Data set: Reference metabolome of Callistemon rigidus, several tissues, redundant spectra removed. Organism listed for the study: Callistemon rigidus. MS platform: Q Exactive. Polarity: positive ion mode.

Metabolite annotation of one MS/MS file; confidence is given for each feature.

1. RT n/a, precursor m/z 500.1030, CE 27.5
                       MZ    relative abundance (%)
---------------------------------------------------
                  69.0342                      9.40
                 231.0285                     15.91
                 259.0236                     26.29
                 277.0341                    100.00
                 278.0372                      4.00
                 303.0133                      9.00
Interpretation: Likely formula C20H18O14 ([M+NH4]+, ion C20H22NO14+). Likely class: Tannins. (p = 0.99).
Fragment ions: 69.0342: C4H5O+; 231.0285: C12H7O5+; 259.0236: C13H7O6+; 277.0341: C13H9O7+

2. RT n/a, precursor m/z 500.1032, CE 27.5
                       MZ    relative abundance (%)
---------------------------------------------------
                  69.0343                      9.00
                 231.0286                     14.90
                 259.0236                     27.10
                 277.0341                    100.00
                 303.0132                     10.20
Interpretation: Likely formula C20H18O14 ([M+NH4]+, ion C20H22NO14+). Likely class: Tannins. (p = 0.99).
Fragment ions: 69.0343: C4H5O+; 231.0286: C12H7O5+; 259.0236: C13H7O6+; 277.0341: C13H9O7+

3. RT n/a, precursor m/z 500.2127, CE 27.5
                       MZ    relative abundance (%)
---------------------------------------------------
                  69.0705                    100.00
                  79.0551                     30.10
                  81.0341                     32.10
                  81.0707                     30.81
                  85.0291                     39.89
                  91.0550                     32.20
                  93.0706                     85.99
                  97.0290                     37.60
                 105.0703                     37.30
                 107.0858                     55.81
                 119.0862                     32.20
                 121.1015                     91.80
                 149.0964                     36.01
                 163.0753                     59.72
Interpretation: Likely formula C23H30O11 ([M+NH4]+, ion C23H34NO11+). (p = 0.99).
Fragment ions: 69.0705: C5H9+; 79.0551: C6H7+; 81.0341: C5H5O+; 81.0707: C6H9+; 85.0291: C4H5O2+; 91.0550: C7H7+; 93.0706: C7H9+; 97.0290: C5H5O2+; 105.0703: C8H9+; 107.0858: C8H11+; 119.0862: C9H11+; 121.1015: C9H13+; 149.0964: C10H13O+; 163.0753: C10H11O2+

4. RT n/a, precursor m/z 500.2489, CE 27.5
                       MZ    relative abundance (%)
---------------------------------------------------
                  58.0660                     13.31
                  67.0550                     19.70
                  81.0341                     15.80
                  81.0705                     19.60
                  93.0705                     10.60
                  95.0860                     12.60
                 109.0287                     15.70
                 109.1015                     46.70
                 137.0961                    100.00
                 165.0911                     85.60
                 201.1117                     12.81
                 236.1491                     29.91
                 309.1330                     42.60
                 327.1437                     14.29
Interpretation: The ion is C24H38NO10+. (p = 0.98).
Fragment ions: 67.0550: C5H7+; 81.0341: C5H5O+; 81.0705: C6H9+; 93.0705: C7H9+; 95.0860: C7H11+; 109.0287: C6H5O2+; 109.1015: C8H13+; 137.0961: C9H13O+; 165.0911: C10H13O2+; 201.1117: C10H17O4+; 236.1491: C10H22NO5+; 309.1330: C16H21O6+; 327.1437: C16H23O7+

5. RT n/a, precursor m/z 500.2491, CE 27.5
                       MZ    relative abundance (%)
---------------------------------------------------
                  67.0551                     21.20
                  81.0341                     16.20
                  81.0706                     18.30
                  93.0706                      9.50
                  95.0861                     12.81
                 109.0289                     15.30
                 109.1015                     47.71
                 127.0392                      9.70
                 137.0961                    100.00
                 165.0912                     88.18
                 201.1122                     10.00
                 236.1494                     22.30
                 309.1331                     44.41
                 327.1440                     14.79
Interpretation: The ion is C24H38NO10+. (p = 0.98).
Fragment ions: 67.0551: C5H7+; 81.0341: C5H5O+; 81.0706: C6H9+; 93.0706: C7H9+; 95.0861: C7H11+; 109.0289: C6H5O2+; 109.1015: C8H13+; 127.0392: C6H7O3+; 137.0961: C9H13O+; 165.0912: C10H13O2+; 201.1122: C10H17O4+; 236.1494: C10H22NO5+; 309.1331: C16H21O6+; 327.1440: C16H23O7+

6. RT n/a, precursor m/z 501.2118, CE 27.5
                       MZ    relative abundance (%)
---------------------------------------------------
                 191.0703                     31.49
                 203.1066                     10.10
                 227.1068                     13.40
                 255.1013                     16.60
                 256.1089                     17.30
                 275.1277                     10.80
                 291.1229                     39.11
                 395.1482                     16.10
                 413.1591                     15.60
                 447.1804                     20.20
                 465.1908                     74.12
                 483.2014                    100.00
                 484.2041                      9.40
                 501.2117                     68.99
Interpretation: The ion is C27H33O9+. (p = 0.95).
Fragment ions: 191.0703: C11H11O3+; 203.1066: C13H15O2+; 227.1068: C15H15O2+; 255.1013: C16H15O3+; 256.1089: C16H16O3+•; 275.1277: C16H19O4+; 291.1229: C16H19O5+; 395.1482: C23H23O6+; 413.1591: C23H25O7+ loss of C4H8O2; 447.1804: C27H27O6+ loss of 3 H2O; 465.1908: C27H29O7+ loss of 2 H2O; 483.2014: C27H31O8+ loss of H2O; 501.2117: C27H33O9+ precursor

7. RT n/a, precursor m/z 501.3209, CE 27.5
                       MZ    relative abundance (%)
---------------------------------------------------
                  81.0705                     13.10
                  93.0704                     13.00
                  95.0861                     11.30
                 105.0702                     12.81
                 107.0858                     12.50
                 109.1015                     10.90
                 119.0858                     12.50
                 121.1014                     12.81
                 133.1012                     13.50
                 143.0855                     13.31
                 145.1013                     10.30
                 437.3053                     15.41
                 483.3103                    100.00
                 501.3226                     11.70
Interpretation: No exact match. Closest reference: 9-acetyl-17-hydroxy-10,14-dimethyl-20-oxahexacyclo[11.9.0.0<2,10>.0<4,9>.0<14, 19>.0<19,21>]docosane, CC(=O)C12CCCCC1CC1C3CC4OC45CC(O)CCC5(C)C3CCC12C ([M+H-H2O]+ 369.2788), shifted by +132.0423 (+C5H8O4). Ion formula C30H45O6+. The formula is firmer than the structure.
Fragment ions: 81.0705: C6H9+; 93.0704: C7H9+; 95.0861: C7H11+; 105.0702: C8H9+; 107.0858: C8H11+; 109.1015: C8H13+; 119.0858: C9H11+; 121.1014: C9H13+; 133.1012: C10H13+; 143.0855: C11H11+; 145.1013: C11H13+; 483.3103: C30H43O5+ loss of H2O; 501.3226: C30H45O6+ precursor

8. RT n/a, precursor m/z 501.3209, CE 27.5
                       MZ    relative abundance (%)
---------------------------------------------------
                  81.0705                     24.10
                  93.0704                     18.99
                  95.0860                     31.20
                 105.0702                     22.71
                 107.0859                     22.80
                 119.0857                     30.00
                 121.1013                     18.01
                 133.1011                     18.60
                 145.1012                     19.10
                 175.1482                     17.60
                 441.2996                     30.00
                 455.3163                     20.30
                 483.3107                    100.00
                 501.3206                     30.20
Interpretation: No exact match. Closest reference: 9-acetyl-17-hydroxy-10,14-dimethyl-20-oxahexacyclo[11.9.0.0<2,10>.0<4,9>.0<14, 19>.0<19,21>]docosane, CC(=O)C12CCCCC1CC1C3CC4OC45CC(O)CCC5(C)C3CCC12C ([M+H-H2O]+ 369.2788), shifted by +132.0423 (+C5H8O4). Ion formula C30H45O6+. The scaffold is a hypothesis.
Fragment ions: 81.0705: C6H9+; 93.0704: C7H9+; 95.0860: C7H11+; 105.0702: C8H9+; 107.0859: C8H11+; 119.0857: C9H11+; 121.1013: C9H13+; 133.1011: C10H13+; 145.1012: C11H13+; 175.1482: C13H19+; 441.2996: C28H41O4+ loss of C2H4O2; 483.3107: C30H43O5+ loss of H2O; 501.3206: C30H45O6+ precursor

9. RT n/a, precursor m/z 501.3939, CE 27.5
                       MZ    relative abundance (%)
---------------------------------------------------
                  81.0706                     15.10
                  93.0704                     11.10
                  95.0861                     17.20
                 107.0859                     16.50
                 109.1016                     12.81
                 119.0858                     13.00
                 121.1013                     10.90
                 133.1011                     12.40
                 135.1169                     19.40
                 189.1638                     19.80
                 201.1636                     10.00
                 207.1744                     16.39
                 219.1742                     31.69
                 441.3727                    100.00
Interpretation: The ion is C32H53O4+. (p = 1.00).
Fragment ions: 81.0706: C6H9+; 93.0704: C7H9+; 95.0861: C7H11+; 107.0859: C8H11+; 109.1016: C8H13+; 119.0858: C9H11+; 121.1013: C9H13+; 133.1011: C10H13+; 135.1169: C10H15+; 189.1638: C14H21+; 201.1636: C15H21+; 207.1744: C14H23O+; 219.1742: C15H23O+; 441.3727: C30H49O2+ loss of C2H4O2

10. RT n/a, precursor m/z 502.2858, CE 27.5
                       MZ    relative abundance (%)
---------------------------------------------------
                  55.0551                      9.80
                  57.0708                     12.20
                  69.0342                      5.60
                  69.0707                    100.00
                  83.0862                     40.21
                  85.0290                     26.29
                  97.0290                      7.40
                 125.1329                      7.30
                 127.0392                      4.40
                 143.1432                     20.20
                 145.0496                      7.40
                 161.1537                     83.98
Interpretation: Likely formula C21H40O12 ([M+NH4]+, ion C21H44NO12+). Likely class: Fatty Acyls. (p = 0.99).
Fragment ions: 55.0551: C4H7+; 57.0708: C4H9+; 69.0342: C4H5O+; 69.0707: C5H9+; 83.0862: C6H11+; 85.0290: C4H5O2+; 97.0290: C5H5O2+; 125.1329: C9H17+; 127.0392: C6H7O3+; 143.1432: C9H19O+; 145.0496: C6H9O4+; 161.1537: C9H21O2+

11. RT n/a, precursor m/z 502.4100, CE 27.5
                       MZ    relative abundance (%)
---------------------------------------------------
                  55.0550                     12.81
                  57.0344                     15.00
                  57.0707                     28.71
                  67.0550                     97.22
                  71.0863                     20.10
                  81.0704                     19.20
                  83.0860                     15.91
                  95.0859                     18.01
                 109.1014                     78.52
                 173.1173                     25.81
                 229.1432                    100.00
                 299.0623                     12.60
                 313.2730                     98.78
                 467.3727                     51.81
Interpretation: Best ion formula, uncertain: C28H56NO6+.
Fragment ions: 55.0550: C4H7+; 57.0344: C3H5O+; 57.0707: C4H9+; 67.0550: C5H7+; 71.0863: C5H11+; 81.0704: C6H9+; 83.0860: C6H11+; 95.0859: C7H11+; 109.1014: C8H13+; 173.1173: C9H17O3+; 229.1432: C12H21O4+; 313.2730: C19H37O3+; 467.3727: C28H51O5+ loss of H2O + NH3

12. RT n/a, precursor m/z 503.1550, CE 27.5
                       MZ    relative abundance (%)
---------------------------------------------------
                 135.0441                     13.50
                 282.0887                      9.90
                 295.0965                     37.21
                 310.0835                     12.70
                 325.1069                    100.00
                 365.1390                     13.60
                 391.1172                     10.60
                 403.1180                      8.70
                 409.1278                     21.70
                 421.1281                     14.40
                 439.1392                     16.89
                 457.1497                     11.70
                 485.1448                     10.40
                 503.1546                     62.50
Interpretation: The ion is C25H27O11+. (p = 0.99).
Fragment ions: 135.0441: C8H7O2+; 295.0965: C18H15O4+; 310.0835: C18H14O5+•; 325.1069: C19H17O5+; 365.1390: C22H21O5+; 391.1172: C23H19O6+; 403.1180: C24H19O6+; 409.1278: C23H21O7+ loss of C2H6O4; 421.1281: C24H21O7+ loss of CH6O4; 439.1392: C24H23O8+ loss of CH2O2 + H2O; 457.1497: C24H25O9+ loss of CH2O2; 485.1448: C25H25O10+ loss of H2O; 503.1546: C25H27O11+ precursor

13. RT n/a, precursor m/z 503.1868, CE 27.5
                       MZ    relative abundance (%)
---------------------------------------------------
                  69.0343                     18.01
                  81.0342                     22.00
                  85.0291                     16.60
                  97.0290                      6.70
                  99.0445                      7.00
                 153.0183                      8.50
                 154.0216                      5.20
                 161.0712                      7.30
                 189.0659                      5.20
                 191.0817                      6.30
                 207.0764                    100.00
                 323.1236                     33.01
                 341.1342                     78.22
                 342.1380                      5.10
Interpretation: Likely formula C21H30N2O12 ([M+H]+, ion C21H31N2O12+). (p = 0.92).
Fragment ions: 69.0343: C4H5O+; 81.0342: C5H5O+; 85.0291: C4H5O2+; 97.0290: C5H5O2+; 99.0445: C5H7O2+; 153.0183: C7H5O4+; 161.0712: C9H9N2O+; 189.0659: C10H9N2O2+; 191.0817: C10H11N2O2+; 207.0764: C10H11N2O3+; 323.1236: C15H19N2O6+; 341.1342: C15H21N2O7+

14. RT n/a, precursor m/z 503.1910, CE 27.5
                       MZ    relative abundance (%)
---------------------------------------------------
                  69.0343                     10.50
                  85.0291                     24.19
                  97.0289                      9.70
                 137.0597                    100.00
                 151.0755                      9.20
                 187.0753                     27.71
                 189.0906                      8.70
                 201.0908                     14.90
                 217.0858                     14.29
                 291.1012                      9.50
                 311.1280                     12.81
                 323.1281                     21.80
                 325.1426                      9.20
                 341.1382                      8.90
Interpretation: The ion is C26H31O10+. (p = 0.99).
Fragment ions: 69.0343: C4H5O+; 85.0291: C4H5O2+; 97.0289: C5H5O2+; 137.0597: C8H9O2+; 151.0755: C9H11O2+; 187.0753: C12H11O2+; 189.0906: C12H13O2+; 201.0908: C13H13O2+; 217.0858: C13H13O3+; 291.1012: C19H15O3+; 311.1280: C19H19O4+; 323.1281: C20H19O4+; 341.1382: C20H21O5+

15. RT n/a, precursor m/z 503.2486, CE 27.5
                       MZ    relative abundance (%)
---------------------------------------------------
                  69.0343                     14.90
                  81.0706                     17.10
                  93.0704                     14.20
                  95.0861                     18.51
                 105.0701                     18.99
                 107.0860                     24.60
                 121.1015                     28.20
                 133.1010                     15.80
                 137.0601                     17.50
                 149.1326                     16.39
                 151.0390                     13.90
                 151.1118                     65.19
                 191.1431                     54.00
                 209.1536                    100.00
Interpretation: Likely formula C24H38O11 ([M+H]+, ion C24H39O11+). (p = 0.94).
Fragment ions: 69.0343: C4H5O+; 81.0706: C6H9+; 93.0704: C7H9+; 95.0861: C7H11+; 105.0701: C8H9+; 107.0860: C8H11+; 121.1015: C9H13+; 133.1010: C10H13+; 137.0601: C8H9O2+; 149.1326: C11H17+; 151.0390: C8H7O3+; 151.1118: C10H15O+; 191.1431: C13H19O+; 209.1536: C13H21O2+

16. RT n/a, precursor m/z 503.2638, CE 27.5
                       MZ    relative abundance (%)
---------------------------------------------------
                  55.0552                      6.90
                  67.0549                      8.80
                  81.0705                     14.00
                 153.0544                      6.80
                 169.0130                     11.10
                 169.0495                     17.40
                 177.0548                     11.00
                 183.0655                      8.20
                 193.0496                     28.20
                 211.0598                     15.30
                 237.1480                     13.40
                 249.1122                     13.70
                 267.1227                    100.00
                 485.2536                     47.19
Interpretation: The ion is C28H39O8+. (p = 0.98).
Fragment ions: 55.0552: C4H7+; 67.0549: C5H7+; 81.0705: C6H9+; 153.0544: C8H9O3+; 169.0130: C7H5O5+; 169.0495: C8H9O4+; 177.0548: C10H9O3+; 183.0655: C9H11O4+; 193.0496: C10H9O4+; 211.0598: C10H11O5+; 237.1480: C14H21O3+; 249.1122: C14H17O4+; 267.1227: C14H19O5+; 485.2536: C28H37O7+ loss of H2O

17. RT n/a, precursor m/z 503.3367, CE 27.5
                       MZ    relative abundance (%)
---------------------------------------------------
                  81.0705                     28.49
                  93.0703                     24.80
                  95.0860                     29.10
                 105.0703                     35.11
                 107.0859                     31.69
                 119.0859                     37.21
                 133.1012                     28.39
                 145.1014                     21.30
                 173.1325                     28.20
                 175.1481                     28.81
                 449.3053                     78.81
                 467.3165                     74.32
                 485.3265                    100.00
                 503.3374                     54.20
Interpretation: Likely formula C30H46O6 ([M+H]+, ion C30H47O6+). (p = 0.86).
Fragment ions: 81.0705: C6H9+; 93.0703: C7H9+; 95.0860: C7H11+; 105.0703: C8H9+; 107.0859: C8H11+; 119.0859: C9H11+; 133.1012: C10H13+; 145.1014: C11H13+; 173.1325: C13H17+; 175.1481: C13H19+; 449.3053: C30H41O3+ loss of 3 H2O; 467.3165: C30H43O4+ loss of 2 H2O; 485.3265: C30H45O5+ loss of H2O; 503.3374: C30H47O6+ precursor

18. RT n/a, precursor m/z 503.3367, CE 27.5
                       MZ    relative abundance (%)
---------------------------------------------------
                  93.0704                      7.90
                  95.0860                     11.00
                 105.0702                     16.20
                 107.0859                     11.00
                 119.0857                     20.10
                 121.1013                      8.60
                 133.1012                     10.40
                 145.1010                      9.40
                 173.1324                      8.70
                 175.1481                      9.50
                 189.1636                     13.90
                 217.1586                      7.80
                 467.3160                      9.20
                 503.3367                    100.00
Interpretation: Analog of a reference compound (CC1(C(=O)O)CCC2(C)CCC3(C)C(=C2C1)CC(=O)C1C2(C)CCC(=O)C(C)(C)C2CCC13C); mass difference +34.0055, +H2O2. Likely C30H46O6, observed as [M+H]+. Suggests two hydroxyls across a double bond. The scaffold is a hypothesis.
Fragment ions: 93.0704: C7H9+; 95.0860: C7H11+; 105.0702: C8H9+; 107.0859: C8H11+; 119.0857: C9H11+; 121.1013: C9H13+; 133.1012: C10H13+; 145.1010: C11H13+; 173.1324: C13H17+; 175.1481: C13H19+; 189.1636: C14H21+; 217.1586: C15H21O+; 503.3367: C30H47O6+ precursor

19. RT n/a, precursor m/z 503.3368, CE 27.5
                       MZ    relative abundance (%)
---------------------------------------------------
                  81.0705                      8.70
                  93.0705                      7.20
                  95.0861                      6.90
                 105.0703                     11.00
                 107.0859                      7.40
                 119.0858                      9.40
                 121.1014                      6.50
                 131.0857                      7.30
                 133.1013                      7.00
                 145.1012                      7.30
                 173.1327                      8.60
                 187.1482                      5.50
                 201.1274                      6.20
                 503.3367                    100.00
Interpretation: The ion is C30H47O6+. (p = 1.00).
Fragment ions: 81.0705: C6H9+; 93.0705: C7H9+; 95.0861: C7H11+; 105.0703: C8H9+; 107.0859: C8H11+; 119.0858: C9H11+; 121.1014: C9H13+; 131.0857: C10H11+; 133.1013: C10H13+; 145.1012: C11H13+; 173.1327: C13H17+; 187.1482: C14H19+; 201.1274: C14H17O+; 503.3367: C30H47O6+ precursor

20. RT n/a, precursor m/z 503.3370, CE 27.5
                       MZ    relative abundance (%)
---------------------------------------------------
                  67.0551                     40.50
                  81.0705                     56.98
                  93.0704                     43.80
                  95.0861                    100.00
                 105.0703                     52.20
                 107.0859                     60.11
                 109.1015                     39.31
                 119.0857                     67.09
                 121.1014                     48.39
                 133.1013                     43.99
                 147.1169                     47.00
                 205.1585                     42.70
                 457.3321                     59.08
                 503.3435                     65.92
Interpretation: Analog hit: Asiatic Acid | CC1CCC2(C(=O)O)CCC3(C)C(=CCC4C5(C)CC(O)C(O)C(C)(CO)C5CCC43C)C2C1C | [M+H-H2O]+ | delta +31.9898 | +O2. That gives C30H47O6+. Treat the relationship as a lead only.
Fragment ions: 67.0551: C5H7+; 81.0705: C6H9+; 93.0704: C7H9+; 95.0861: C7H11+; 105.0703: C8H9+; 107.0859: C8H11+; 109.1015: C8H13+; 119.0857: C9H11+; 121.1014: C9H13+; 133.1013: C10H13+; 147.1169: C11H15+; 205.1585: C14H21O+; 457.3321: C29H45O4+ loss of CH2O2

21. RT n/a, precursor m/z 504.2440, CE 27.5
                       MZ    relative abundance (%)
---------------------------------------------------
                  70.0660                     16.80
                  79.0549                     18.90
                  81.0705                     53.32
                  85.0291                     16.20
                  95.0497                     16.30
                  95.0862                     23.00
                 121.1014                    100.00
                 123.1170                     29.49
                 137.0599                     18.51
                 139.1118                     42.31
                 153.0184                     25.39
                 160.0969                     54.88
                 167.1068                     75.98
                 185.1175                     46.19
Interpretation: The ion is C23H38NO11+. (p = 0.94).
Fragment ions: 79.0549: C6H7+; 81.0705: C6H9+; 85.0291: C4H5O2+; 95.0497: C6H7O+; 95.0862: C7H11+; 121.1014: C9H13+; 123.1170: C9H15+; 137.0599: C8H9O2+; 139.1118: C9H15O+; 153.0184: C7H5O4+; 160.0969: C7H14NO3+; 167.1068: C10H15O2+; 185.1175: C10H17O3+

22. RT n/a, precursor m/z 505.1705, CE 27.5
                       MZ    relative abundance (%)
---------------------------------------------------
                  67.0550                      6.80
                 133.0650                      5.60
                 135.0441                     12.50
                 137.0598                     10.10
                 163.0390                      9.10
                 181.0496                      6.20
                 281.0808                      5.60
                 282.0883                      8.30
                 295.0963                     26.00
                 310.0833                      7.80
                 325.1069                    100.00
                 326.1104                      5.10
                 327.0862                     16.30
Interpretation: The ion is C25H29O11+. (p = 0.99).
Fragment ions: 67.0550: C5H7+; 133.0650: C9H9O+; 135.0441: C8H7O2+; 137.0598: C8H9O2+; 163.0390: C9H7O3+; 181.0496: C9H9O4+; 281.0808: C17H13O4+; 295.0963: C18H15O4+; 325.1069: C19H17O5+; 327.0862: C18H15O6+

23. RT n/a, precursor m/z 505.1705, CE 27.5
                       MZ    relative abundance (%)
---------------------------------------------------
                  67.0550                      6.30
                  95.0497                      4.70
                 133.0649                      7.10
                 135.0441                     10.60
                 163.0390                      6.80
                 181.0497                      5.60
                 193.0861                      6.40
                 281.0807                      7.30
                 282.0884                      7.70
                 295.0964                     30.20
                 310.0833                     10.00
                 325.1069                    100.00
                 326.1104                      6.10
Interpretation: The ion is C25H29O11+. (p = 0.99).
Fragment ions: 67.0550: C5H7+; 95.0497: C6H7O+; 133.0649: C9H9O+; 135.0441: C8H7O2+; 163.0390: C9H7O3+; 181.0497: C9H9O4+; 193.0861: C11H13O3+; 281.0807: C17H13O4+; 295.0964: C18H15O4+; 310.0833: C18H14O5+•; 325.1069: C19H17O5+

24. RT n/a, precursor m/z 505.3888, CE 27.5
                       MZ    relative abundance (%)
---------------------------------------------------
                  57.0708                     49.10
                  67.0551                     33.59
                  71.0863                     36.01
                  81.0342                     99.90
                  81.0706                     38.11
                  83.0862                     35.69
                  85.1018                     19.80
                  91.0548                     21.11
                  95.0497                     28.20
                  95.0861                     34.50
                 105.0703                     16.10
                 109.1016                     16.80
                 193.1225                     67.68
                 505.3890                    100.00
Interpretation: The ion is C31H53O5+. (p = 0.97).
Fragment ions: 57.0708: C4H9+; 67.0551: C5H7+; 71.0863: C5H11+; 81.0342: C5H5O+; 81.0706: C6H9+; 83.0862: C6H11+; 85.1018: C6H13+; 91.0548: C7H7+; 95.0497: C6H7O+; 95.0861: C7H11+; 105.0703: C8H9+; 109.1016: C8H13+; 193.1225: C12H17O2+; 505.3890: C31H53O5+ precursor

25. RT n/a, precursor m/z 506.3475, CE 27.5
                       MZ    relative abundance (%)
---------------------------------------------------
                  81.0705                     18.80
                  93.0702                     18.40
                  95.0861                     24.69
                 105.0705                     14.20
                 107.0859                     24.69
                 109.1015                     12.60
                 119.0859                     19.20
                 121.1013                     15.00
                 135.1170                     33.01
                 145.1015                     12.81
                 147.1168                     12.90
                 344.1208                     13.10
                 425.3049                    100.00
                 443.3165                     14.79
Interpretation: Likely formula C29H44O6 ([M+NH4]+, ion C29H48NO6+). (p = 0.93).
Fragment ions: 81.0705: C6H9+; 93.0702: C7H9+; 95.0861: C7H11+; 105.0705: C8H9+; 107.0859: C8H11+; 109.1015: C8H13+; 119.0859: C9H11+; 121.1013: C9H13+; 135.1170: C10H15+; 145.1015: C11H13+; 147.1168: C11H15+; 425.3049: C28H41O3+ loss of CH7NO3; 443.3165: C28H43O4+ loss of CH5NO2

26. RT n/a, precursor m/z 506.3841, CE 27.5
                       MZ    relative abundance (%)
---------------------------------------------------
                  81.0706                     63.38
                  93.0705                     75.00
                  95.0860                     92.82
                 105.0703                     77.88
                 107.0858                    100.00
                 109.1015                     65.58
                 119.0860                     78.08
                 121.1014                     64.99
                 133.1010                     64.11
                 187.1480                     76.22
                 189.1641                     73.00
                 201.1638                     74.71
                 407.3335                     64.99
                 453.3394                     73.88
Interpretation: Likely formula C30H48O5 ([M+NH4]+, ion C30H52NO5+). (p = 0.94).
Fragment ions: 81.0706: C6H9+; 93.0705: C7H9+; 95.0860: C7H11+; 105.0703: C8H9+; 107.0858: C8H11+; 109.1015: C8H13+; 119.0860: C9H11+; 121.1014: C9H13+; 133.1010: C10H13+; 187.1480: C14H19+; 189.1641: C14H21+; 201.1638: C15H21+

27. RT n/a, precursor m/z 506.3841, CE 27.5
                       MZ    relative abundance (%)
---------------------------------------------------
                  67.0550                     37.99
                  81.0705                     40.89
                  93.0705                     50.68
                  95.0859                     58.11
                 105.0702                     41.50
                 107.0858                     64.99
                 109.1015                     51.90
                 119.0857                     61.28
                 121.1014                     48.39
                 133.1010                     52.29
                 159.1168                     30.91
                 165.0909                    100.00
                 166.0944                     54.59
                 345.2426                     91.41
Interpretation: Likely formula C30H48O5 ([M+NH4]+, ion C30H52NO5+). (p = 0.93).
Fragment ions: 67.0550: C5H7+; 81.0705: C6H9+; 93.0705: C7H9+; 95.0859: C7H11+; 105.0702: C8H9+; 107.0858: C8H11+; 109.1015: C8H13+; 119.0857: C9H11+; 121.1014: C9H13+; 133.1010: C10H13+; 159.1168: C12H15+; 165.0909: C10H13O2+; 345.2426: C22H33O3+

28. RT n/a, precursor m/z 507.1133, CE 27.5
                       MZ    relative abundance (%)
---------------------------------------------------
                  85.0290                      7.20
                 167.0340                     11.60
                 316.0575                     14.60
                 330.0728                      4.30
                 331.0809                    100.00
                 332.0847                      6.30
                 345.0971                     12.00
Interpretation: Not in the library, but it fragments like 6-[5,7-dihydroxy-2-(4-hydroxy-3-methoxyphenyl)-4-oxochromen-3-yl]oxy-3,4,5-trihydroxyoxane-2-carboxylic acid (COc1cc(-c2oc3cc(O)cc(O)c3c(=O)c2OC2OC(C(=O)O)C(O)C(O)C2O)ccc1O) offset by +14.0157 = +CH2. Ion C23H23O13+, neutral C23H22O13. Likely change: one more CH2 (methylated form or homolog). Treat the relationship as a lead only.
Fragment ions: 85.0290: C4H5O2+; 167.0340: C8H7O4+; 316.0575: C16H12O7+•; 331.0809: C17H15O7+

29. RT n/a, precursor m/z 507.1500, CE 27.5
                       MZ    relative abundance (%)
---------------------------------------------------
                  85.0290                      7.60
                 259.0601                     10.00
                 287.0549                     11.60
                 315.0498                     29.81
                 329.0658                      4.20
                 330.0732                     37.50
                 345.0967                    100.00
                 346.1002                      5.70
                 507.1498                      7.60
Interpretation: Likely formula C24H26O12 ([M+H]+, ion C24H27O12+). (p = 0.97).
Fragment ions: 85.0290: C4H5O2+; 259.0601: C14H11O5+; 287.0549: C15H11O6+; 315.0498: C16H11O7+; 329.0658: C17H13O7+; 330.0732: C17H14O7+•; 345.0967: C18H17O7+; 507.1498: C24H27O12+ precursor

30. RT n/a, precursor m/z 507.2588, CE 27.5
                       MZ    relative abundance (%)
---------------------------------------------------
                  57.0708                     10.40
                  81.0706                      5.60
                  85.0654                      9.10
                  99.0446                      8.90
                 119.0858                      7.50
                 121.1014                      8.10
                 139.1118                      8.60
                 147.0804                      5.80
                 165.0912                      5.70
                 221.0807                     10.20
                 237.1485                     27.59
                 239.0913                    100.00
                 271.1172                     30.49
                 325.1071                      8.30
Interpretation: The ion is C27H39O9+. (p = 0.90).
Fragment ions: 57.0708: C4H9+; 81.0706: C6H9+; 85.0654: C5H9O+; 99.0446: C5H7O2+; 119.0858: C9H11+; 121.1014: C9H13+; 139.1118: C9H15O+; 147.0804: C10H11O+; 165.0912: C10H13O2+; 221.0807: C12H13O4+; 237.1485: C14H21O3+; 239.0913: C12H15O5+; 271.1172: C13H19O6+

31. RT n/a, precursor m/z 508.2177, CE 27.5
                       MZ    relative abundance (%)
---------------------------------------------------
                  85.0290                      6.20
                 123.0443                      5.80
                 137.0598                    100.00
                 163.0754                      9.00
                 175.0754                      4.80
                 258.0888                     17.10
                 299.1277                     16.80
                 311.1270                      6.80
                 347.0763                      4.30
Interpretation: Likely formula C25H30O10 ([M+NH4]+, ion C25H34NO10+). (p = 0.91).
Fragment ions: 85.0290: C4H5O2+; 123.0443: C7H7O2+; 137.0598: C8H9O2+; 163.0754: C10H11O2+; 175.0754: C11H11O2+; 258.0888: C15H14O4+•; 299.1277: C18H19O4+; 311.1270: C19H19O4+; 347.0763: C17H15O8+

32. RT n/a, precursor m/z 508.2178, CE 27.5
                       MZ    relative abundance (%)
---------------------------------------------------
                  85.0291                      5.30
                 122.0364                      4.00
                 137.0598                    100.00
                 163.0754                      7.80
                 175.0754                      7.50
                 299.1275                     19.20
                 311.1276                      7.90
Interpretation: Likely formula C25H30O10 ([M+NH4]+, ion C25H34NO10+). (p = 0.93).
Fragment ions: 85.0291: C4H5O2+; 137.0598: C8H9O2+; 163.0754: C10H11O2+; 175.0754: C11H11O2+; 299.1275: C18H19O4+; 311.1276: C19H19O4+

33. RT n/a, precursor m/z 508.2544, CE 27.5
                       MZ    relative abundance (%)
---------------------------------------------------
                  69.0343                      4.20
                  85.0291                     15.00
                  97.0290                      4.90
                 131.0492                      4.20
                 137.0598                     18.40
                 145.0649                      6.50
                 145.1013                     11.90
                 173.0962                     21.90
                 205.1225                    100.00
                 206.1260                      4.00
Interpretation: Likely formula C26H34O9 ([M+NH4]+, ion C26H38NO9+). (p = 0.99).
Fragment ions: 69.0343: C4H5O+; 85.0291: C4H5O2+; 97.0290: C5H5O2+; 131.0492: C9H7O+; 137.0598: C8H9O2+; 145.0649: C10H9O+; 145.1013: C11H13+; 173.0962: C12H13O+; 205.1225: C13H17O2+
